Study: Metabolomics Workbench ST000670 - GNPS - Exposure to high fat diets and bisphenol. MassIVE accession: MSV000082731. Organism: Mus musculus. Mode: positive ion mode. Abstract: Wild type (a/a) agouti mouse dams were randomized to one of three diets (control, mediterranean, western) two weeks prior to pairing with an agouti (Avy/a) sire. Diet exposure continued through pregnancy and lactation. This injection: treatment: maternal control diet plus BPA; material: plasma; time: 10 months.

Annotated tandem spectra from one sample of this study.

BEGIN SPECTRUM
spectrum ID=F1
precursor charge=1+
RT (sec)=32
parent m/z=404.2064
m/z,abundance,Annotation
387.1813,1000,C22H27O6+ (loss of NH3)
105.0706,444,C8H9+
121.0648,342,C8H9O+
404.2064,187,C22H30NO6+ precursor
267.1228,145,C14H19O5+
147.0650,83,C6H11O4+
129.0538,52,C6H9O3+
69.0344,36,
93.0708,35,
369.1684,26,
281.1013,23,
119.0505,20,
83.0499,15,
111.0454,15,
85.0299,12,
81.0347,11,
387.7823,10,
END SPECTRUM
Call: Likely formula C22H26O6 ([M+NH4]+, ion C22H30NO6+).
Possible structures for C22H26O6 [M+NH4]+ (probability): Cc1ccc(C2OC3COC(c4ccc(C)cc4)OC3C(C(O)CO)O2)cc1 (47%); Cc1cccc(C2OC3COC(c4cccc(C)c4)OC3C(C(O)CO)O2)c1 (6%); Cc1ccccc1C1OC2COC(c3ccccc3C)OC2C(C(O)CO)O1 (5%); Cc1ccc(C2OCC(C3OC(c4ccc(C)cc4)OC3C(O)CO)O2)cc1 (4%); not listed (38%)

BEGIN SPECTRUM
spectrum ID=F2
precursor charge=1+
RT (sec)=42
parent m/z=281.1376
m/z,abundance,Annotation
135.0801,1000,C9H11O+
281.1381,556,C15H21O5+ precursor
133.0643,411,C9H9O+
107.0855,171,C8H11+
69.0340,113,C4H5O+
147.0641,78,C6H11O4+
57.0363,73,
129.0536,57,C6H9O3+
119.0848,51,C9H11+
91.0537,38,
105.0718,38,
85.0293,36,
61.0291,33,
263.1283,31,
55.0564,29,
83.0490,28,
99.0483,26,
81.0339,22,
111.0444,22,
91.0410,21,
198.1302,19,
245.0939,19,
END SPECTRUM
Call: Composition C15H21O5+; not identified further.

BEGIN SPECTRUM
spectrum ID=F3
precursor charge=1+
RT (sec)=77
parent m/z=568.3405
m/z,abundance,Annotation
568.3393,1000,C30H51NO7P+ precursor
184.0736,348,C5H15NO4P+
550.3302,119,C30H49NO6P+ (loss of H2O)
104.1078,54,C5H14NO+
124.9997,15,C2H6O4P+
566.5255,13,
86.0974,9,
258.1098,6,
509.2556,5,
END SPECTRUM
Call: Level 3: LPC 22:6 | C30H50NO7P | [M+H]+. Double-bond position and branching are not determined.

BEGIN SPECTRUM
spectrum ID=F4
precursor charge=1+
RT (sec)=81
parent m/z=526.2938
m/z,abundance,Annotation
526.2943,1000,C27H45NO7P+ precursor
385.2743,333,C25H37O3+
508.2824,130,C27H43NO6P+ (loss of H2O)
354.2791,22,
467.2739,13,
311.2364,9,
62.0614,8,
131.0847,7,
524.6133,7,
145.1010,6,
293.2263,6,
216.0634,5,
END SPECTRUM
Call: [M+H]+ of LPE 22:6, C27H44NO7P (rule-based lipid annotation).

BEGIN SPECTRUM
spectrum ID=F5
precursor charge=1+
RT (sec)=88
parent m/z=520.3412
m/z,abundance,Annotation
520.3389,1000,C26H51NO7P+ precursor
184.0732,407,C5H15NO4P+
502.3298,155,C26H49NO6P+ (loss of H2O)
104.1077,76,C5H14NO+
124.9992,20,C2H6O4P+
337.2733,15,
518.6785,15,
86.0974,14,
508.3397,13,
258.1097,10,
443.2555,8,
END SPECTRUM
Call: Level 3: LPC 18:2 | C26H50NO7P | [M+H]+.

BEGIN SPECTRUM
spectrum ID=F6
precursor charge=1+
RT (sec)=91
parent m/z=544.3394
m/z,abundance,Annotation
544.3413,1000,C28H51NO7P+ precursor
184.0732,208,C5H15NO4P+
534.2966,103,
526.3287,53,C28H49NO6P+ (loss of H2O)
104.1075,30,C5H14NO+
475.2228,25,
485.2590,9,
125.0000,9,C2H6O4P+
518.3216,8,
86.0968,6,
542.5987,5,
END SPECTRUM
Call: lysophosphatidylcholine; LPC 20:4; C28H50NO7P; [M+H]+.

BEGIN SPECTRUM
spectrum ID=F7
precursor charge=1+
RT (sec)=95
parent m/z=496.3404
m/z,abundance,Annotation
496.3387,1000,C24H51NO7P+ precursor
184.0732,892,C5H15NO4P+
478.3282,852,C24H49NO6P+ (loss of H2O)
104.1078,208,C5H14NO+
313.2741,202,C19H37O3+
124.9998,129,C2H6O4P+
494.7588,100,
258.1100,89,C8H21NO6P+
419.2559,75,C21H40O6P+ (loss of C3H11NO)
86.0976,69,C5H12N+
184.9607,65,
166.0625,45,C5H13NO3P+
60.0831,31,
184.8507,22,
185.1665,22,
185.0663,20,
163.0150,16,
184.8651,15,
END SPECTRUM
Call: Level 3: LPC 16:0 | C24H50NO7P | [M+H]+.

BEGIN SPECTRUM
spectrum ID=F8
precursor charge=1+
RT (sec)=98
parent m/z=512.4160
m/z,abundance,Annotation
512.4155,1000,C26H58NO8+ precursor
327.2018,487,C14H31O8+
499.3469,195,
133.0853,139,C6H13O3+
495.3911,101,C26H55O8+ (loss of NH3)
500.3487,97,
177.1116,66,C8H17O4+
89.0604,59,C4H9O2+
283.1733,19,
482.3442,15,
239.1474,15,
496.3360,14,
481.3371,14,
221.1382,13,
184.0738,12,
186.0776,9,
185.0800,8,
326.1624,7,
510.7785,6,
314.2995,6,
195.1219,6,
187.0822,6,
END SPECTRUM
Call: Likely formula C26H54O8 ([M+NH4]+, ion C26H58NO8+).
Possible structures for C26H54O8 [M+NH4]+ (probability): Dodecylheptaglycol, CCCCCCCCCCCCOCCOCCOCCOCCOCCOCCOCCO (18%); CCCCCCCCCCC(C)OCCOCCOCCOCCOCCOCCOCCO (in silico) (4%); not listed (78%)

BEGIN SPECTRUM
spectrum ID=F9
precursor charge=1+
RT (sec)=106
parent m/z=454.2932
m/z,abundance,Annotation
454.2930,1000,C21H45NO7P+ precursor
313.2730,833,C19H37O3+
426.3571,372,
436.2821,260,C21H43NO6P+ (loss of H2O)
282.2783,74,C18H36NO+
393.2389,50,C19H38O6P+ (loss of C2H7NO)
62.0616,21,
155.0087,12,
239.2363,12,
216.0630,11,
57.0718,8,
END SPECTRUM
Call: LPE 16:0, C21H44NO7P, [M+H]+; lysophosphatidylethanolamine by its class-specific fragments.

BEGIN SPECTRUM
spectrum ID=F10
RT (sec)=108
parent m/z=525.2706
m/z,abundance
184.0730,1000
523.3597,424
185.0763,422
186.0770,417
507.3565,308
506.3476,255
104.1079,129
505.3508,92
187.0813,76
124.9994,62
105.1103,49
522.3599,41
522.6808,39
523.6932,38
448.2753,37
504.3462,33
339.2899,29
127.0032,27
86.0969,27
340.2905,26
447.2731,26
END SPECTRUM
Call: Unknown.

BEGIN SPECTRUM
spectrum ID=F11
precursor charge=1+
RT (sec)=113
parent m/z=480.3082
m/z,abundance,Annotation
480.3104,1000,C23H47NO7P+ precursor
339.2897,510,C21H39O3+
462.2985,143,C23H45NO6P+ (loss of H2O)
308.2948,40,C20H38NO+
419.2576,31,C21H40O6P+ (loss of C2H7NO)
184.0728,21,
151.0965,17,
265.2532,12,
319.2871,12,
155.0108,11,
240.1003,11,
478.7923,10,
104.1083,10,
124.9994,10,
62.0617,10,
181.0255,9,
336.3124,6,
216.0619,5,
END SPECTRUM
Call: Fragments are those of a lysophosphatidylethanolamine. Mass fits LPE 18:1, C23H46NO7P, as [M+H]+. The chain is known only by its carbons and double bonds.

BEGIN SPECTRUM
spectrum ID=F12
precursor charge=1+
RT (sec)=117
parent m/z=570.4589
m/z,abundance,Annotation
570.4584,1000,C29H64NO9+ precursor
371.2288,385,C16H35O9+
133.0859,88,C6H13O3+
511.2802,63,
177.1119,50,C8H17O4+
553.4312,47,C29H61O9+ (loss of NH3)
89.0605,34,C4H9O2+
510.3560,21,
327.2016,16,C14H31O8+
283.1757,13,
221.1381,12,
184.0730,9,
512.3608,9,
568.6367,8,
265.1641,7,
104.1072,6,
END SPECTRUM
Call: Likely formula C29H60O9 ([M+NH4]+, ion C29H64NO9+).
Possible structures for C29H60O9 [M+NH4]+ (probability): CCCCCCCCCCCC(C)OCCOCCOCCOCCOCCOCCOCCOCCO (23%); CCCCCCCCCCCCCOCCOCCOCCOCCOCCOCCOCCOCCO (6%); CCCCCCC(CCCCCC)OCCOCCOCCOCCOCCOCCOCCOCCO (in silico) (3%); not listed (68%)

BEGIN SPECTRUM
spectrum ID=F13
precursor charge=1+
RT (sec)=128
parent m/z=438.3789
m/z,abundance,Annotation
239.1493,1000,C10H23O6+
438.3799,713,C23H52NO6+ precursor
421.3527,401,C23H49O6+ (loss of NH3)
133.0858,214,
433.1526,119,
89.0602,112,
177.1115,61,
377.0904,38,
195.1226,27,
151.0970,23,
321.0302,18,
335.1767,10,
END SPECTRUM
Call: Likely formula C23H48O6 ([M+NH4]+, ion C23H52NO6+).
Possible structures for C23H48O6 [M+NH4]+ (probability): 2-[2-[2-[2-(2-tridecoxyethoxy)ethoxy]ethoxy]ethoxy]ethanol, CCCCCCCCCCCCCOCCOCCOCCOCCOCCO (16%); CCCCCCCCCCCC(C)OCCOCCOCCOCCOCCO (in silico) (6%); not listed (78%)

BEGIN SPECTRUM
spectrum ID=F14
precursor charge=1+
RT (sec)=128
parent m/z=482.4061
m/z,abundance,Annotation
482.4063,1000,C25H56NO7+ precursor
283.1760,728,C12H27O7+
443.3356,348,
465.3794,204,C25H53O7+ (loss of NH3)
133.0860,160,
89.0606,86,
177.1118,83,
239.1494,28,
195.1222,18,
440.3841,11,
221.1375,10,
104.1071,9,
438.3836,8,
480.8670,8,
END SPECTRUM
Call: Likely formula C25H52O7 ([M+NH4]+, ion C25H56NO7+).
Possible structures for C25H52O7 [M+NH4]+ (probability): CCCCCCCCCCCCCOCCOCCOCCOCCOCCOCCO (22%); CCCCCCCCCCCC(C)OCCOCCOCCOCCOCCOCCO (in silico) (10%); not listed (68%)

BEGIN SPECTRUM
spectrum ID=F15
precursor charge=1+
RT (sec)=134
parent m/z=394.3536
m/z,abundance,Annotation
195.1224,1000,C8H19O5+
377.3257,547,C21H45O5+ (loss of NH3)
394.3521,313,C21H48NO5+ precursor
133.0855,176,
377.2659,130,
89.0601,130,
177.1115,56,
151.0961,37,
377.0876,14,
107.0706,10,
END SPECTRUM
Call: Likely formula C21H44O5 ([M+NH4]+, ion C21H48NO5+).
Possible structures for C21H44O5 [M+NH4]+ (probability): 2-[2-[2-(2-tridecoxyethoxy)ethoxy]ethoxy]ethanol, CCCCCCCCCCCCCOCCOCCOCCOCCO (26%); 2-[2-[2-[2-(11-methyldodecoxy)ethoxy]ethoxy]ethoxy]ethanol, CC(C)CCCCCCCCCCOCCOCCOCCOCCO (3%); not listed (71%)

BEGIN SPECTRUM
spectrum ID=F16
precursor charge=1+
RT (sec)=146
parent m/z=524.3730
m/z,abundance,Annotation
524.3689,1000,C26H55NO7P+ precursor
506.3588,955,C26H53NO6P+ (loss of H2O)
184.0730,676,C5H15NO4P+
104.1073,210,C5H14NO+
341.3051,175,C21H41O3+
522.6988,118,
124.9998,97,C2H6O4P+
258.1099,88,C8H21NO6P+
447.2867,77,C23H44O6P+ (loss of C3H11NO)
86.0972,54,C5H12N+
184.9605,51,
166.0623,40,C5H13NO3P+
185.0656,30,
60.0832,26,
185.1664,25,
184.8504,24,
184.8649,20,
163.0149,15,
504.7467,10,
END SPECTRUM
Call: [M+H]+ of LPC 18:0, C26H54NO7P (rule-based lipid annotation).

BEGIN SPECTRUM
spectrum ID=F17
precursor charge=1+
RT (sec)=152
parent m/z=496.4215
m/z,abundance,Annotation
496.4214,1000,C26H58NO7+ precursor
283.1757,684,C12H27O7+
479.3950,165,C26H55O7+ (loss of NH3)
133.0856,130,
177.1117,71,
341.3050,64,
89.0604,64,
184.0731,64,
482.3238,63,
478.3290,23,
239.1489,19,
195.1225,18,
464.3123,15,
104.1076,9,
221.1380,8,
310.3095,7,
END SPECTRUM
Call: Likely formula C26H54O7 ([M+NH4]+, ion C26H58NO7+). Likely class: Organooxygen compounds.
Possible structures for C26H54O7 [M+NH4]+ (probability): 3,6,9,12,15,18-Hexaoxadotriacontan-1-ol, CCCCCCCCCCCCCCOCCOCCOCCOCCOCCOCCO (30%); CCCCCCCCCCCCC(C)OCCOCCOCCOCCOCCOCCO (in silico) (7%); not listed (63%)

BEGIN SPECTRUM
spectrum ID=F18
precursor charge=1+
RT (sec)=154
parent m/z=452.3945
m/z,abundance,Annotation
239.1492,1000,C10H23O6+
452.3957,787,C24H54NO6+ precursor
435.3687,376,C24H51O6+ (loss of NH3)
133.0858,216,
89.0604,111,
177.1122,52,
195.1225,27,
151.0966,25,
END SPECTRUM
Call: Likely formula C24H50O6 ([M+NH4]+, ion C24H54NO6+).
Possible structures for C24H50O6 [M+NH4]+ (probability): CCCCCCCCCCCCCCOCCOCCOCCOCCOCCO (43%); CCCCCCCCCCCCC(C)OCCOCCOCCOCCOCCO (in silico) (5%); not listed (52%)

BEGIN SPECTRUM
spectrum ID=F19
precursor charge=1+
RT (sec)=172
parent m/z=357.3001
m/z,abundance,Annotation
357.3005,1000,C21H41O4+ precursor
265.2507,820,C18H33O+ (loss of C3H8O3)
339.2913,642,C21H39O3+ (loss of H2O)
348.3479,532,
313.2774,247,
283.2621,230,C18H35O2+ (loss of C3H6O2)
135.1193,229,
247.2429,210,C18H31+
331.2820,199,C19H39O4+ (loss of C2H2)
149.1306,157,
121.1013,152,C9H13+
123.1177,138,C9H15+
151.1485,93,C11H19+
57.0702,78,C4H9+
81.0705,74,C6H9+
67.0567,67,
109.1025,67,C8H13+
163.1497,62,
97.1005,57,C7H13+
177.1671,48,
291.9829,47,
69.0813,45,
END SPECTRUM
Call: Likely formula C21H40O4 ([M+H]+, ion C21H41O4+).

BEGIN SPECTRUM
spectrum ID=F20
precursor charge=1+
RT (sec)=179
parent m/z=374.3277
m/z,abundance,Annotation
357.2997,1000,C21H41O4+ (loss of NH3)
339.2884,986,C21H39O3+ (loss of H2O + NH3)
265.2519,796,C18H33O+
247.2413,347,C18H31+
374.3266,187,C21H44NO4+ precursor
135.1168,145,C10H15+
121.1004,108,C9H13+
283.2620,95,C18H35O2+ (loss of C3H9NO2)
149.1315,82,C11H17+
69.0714,41,
81.0702,38,
83.0854,35,
123.1155,35,
165.1621,32,
163.1478,31,
177.1639,30,
167.1433,27,
95.0861,27,
109.1017,25,
191.1780,25,
67.0549,23,
93.0697,23,
END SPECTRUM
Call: Lipid MG 18:1 (C21H40O4, [M+NH4]+); chains and positions are not fixed.

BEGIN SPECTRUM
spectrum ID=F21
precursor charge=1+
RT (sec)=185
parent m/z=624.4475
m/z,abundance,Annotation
431.3893,1000,C29H51O2+
624.4481,540,C35H62NO8+ precursor
165.0905,470,C10H13O2+
607.4193,135,C35H59O8+ (loss of NH3)
589.3278,73,
531.2755,73,
618.3771,60,
141.0184,21,
576.3332,18,
618.1802,14,
411.1768,10,
END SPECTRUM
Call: Likely formula C35H58O8 ([M+NH4]+, ion C35H62NO8+). Likely class: Prenol lipids.
Possible structures for C35H58O8 [M+NH4]+ (probability): Cc1c(C)c2c(c(C)c1OC1OC(C(=O)O)C(O)C(O)C1O)CCC(C)(CCCC(C)CCCC(C)CCCC(C)C)O2 (in silico) (23%); not listed (77%)

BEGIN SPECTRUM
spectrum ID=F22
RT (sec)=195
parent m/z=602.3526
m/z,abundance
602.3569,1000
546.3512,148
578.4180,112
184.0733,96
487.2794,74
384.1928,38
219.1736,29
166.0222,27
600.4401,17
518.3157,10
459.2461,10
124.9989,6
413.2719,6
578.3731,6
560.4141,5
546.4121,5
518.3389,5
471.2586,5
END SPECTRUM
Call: No annotation.

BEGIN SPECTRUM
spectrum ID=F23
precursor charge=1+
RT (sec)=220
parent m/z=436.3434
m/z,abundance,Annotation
149.0224,1000,C8H5O3+
436.3406,726,C26H46NO4+ precursor
391.2835,709,C24H39O4+ (loss of C2H7N)
167.0327,166,C8H7O4+
279.1585,114,C16H23O4+
419.3696,32,
71.0863,29,
261.1488,29,
113.1310,28,
121.0338,26,
298.3094,22,
355.3692,18,
209.0815,13,
57.0732,13,
355.2068,13,
89.0610,11,
END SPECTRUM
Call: Likely formula C26H42O4 ([M+NH4]+, ion C26H46NO4+).

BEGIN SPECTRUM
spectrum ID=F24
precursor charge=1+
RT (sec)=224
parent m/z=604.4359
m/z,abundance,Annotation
604.4332,1000,C32H63NO7P+ precursor
566.4177,761,C29H61NO7P+ (loss of C3H2)
184.0723,295,C5H15NO4P+
423.3448,86,C26H47O4+
586.4211,63,C32H61NO6P+ (loss of H2O)
548.3695,39,C28H55NO7P+ (loss of C4H8)
548.4048,37,C29H59NO6P+ (loss of C3H4O)
383.3286,33,
566.3172,30,
104.1079,26,
566.2462,23,
548.4193,16,
566.3731,14,
586.4521,14,
566.1190,11,
124.9993,10,
214.1580,10,
559.3093,10,
427.3525,9,
END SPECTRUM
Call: lysophosphatidylcholine; LPC 24:2; C32H62NO7P; [M+H]+. The chain is known only by its carbons and double bonds.

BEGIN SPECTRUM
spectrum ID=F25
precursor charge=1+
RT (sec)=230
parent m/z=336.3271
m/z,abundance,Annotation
336.3250,1000,C22H42NO+ precursor
319.2993,535,C22H39O+ (loss of NH3)
301.2885,164,C22H37+ (loss of H2O + NH3)
69.0711,43,C5H9+
95.0854,41,C7H11+
81.0706,40,C6H9+
135.1164,37,C10H15+
55.0564,36,
83.0870,33,
121.1004,32,C9H13+
123.1165,31,C9H15+
67.0559,30,
133.1003,30,C10H13+
149.1315,29,C11H17+
147.1158,27,C11H15+
161.1317,26,C12H17+
97.1013,25,C7H13+
109.1012,23,C8H13+
163.1476,21,
175.1471,21,
254.2485,20,
205.1943,18,
END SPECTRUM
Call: Composition C22H42NO+; not identified further.
